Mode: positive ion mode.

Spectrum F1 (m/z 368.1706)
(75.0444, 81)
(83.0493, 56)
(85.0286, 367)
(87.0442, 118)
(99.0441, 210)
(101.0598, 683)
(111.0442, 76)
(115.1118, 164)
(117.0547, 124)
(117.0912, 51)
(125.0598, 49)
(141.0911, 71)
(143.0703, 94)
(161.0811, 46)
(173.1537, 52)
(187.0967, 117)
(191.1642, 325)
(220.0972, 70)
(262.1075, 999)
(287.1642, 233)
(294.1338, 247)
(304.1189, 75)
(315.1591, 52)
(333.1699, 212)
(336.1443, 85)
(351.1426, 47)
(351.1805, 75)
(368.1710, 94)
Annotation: Best ion formula, uncertain: C18H26NO7+. It comes off at 7.1 min.
Fragment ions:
- 368.1710 = C18H26NO7+ (precursor)
- 336.1443 = C17H22NO6+ (CH4O lost)
- 304.1189 = C16H18NO5+ (C2H8O2 lost)
- 294.1338 = C15H20NO5+ (C3H6O2 lost)
- 262.1075 = C14H16NO4+ (C4H10O3 lost)
- 220.0972 = C12H14NO3+ (C6H12O4 lost)
- 187.0967 = C9H15O4+ (C9H11NO3 lost)
- 173.1537 = C10H21O2+ (C8H5NO5 lost)
- 161.0811 = C7H13O4+
- 143.0703 = C7H11O3+
- 141.0911 = C8H13O2+
- 125.0598 = C7H9O2+
- 117.0912 = C6H13O2+
- 117.0547 = C5H9O3+
- 115.1118 = C7H15O+
- 111.0442 = C6H7O2+
- 101.0598 = C5H9O2+
- 99.0441 = C5H7O2+
- 87.0442 = C4H7O2+
- 85.0286 = C4H5O2+
- 83.0493 = C5H7O+
- 75.0444 = C3H7O2+

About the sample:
Source given for the study: environmental samples
Mass spectrometer: Q Exactive
Preparation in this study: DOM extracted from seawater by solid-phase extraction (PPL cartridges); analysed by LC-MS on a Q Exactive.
Extract: solid-phase extraction (PPL)
Setting: coral reef
Material: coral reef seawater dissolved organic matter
Method: Q Exactive LC-MS
Dataset: DOM - Curacao Coral Reef
Tags: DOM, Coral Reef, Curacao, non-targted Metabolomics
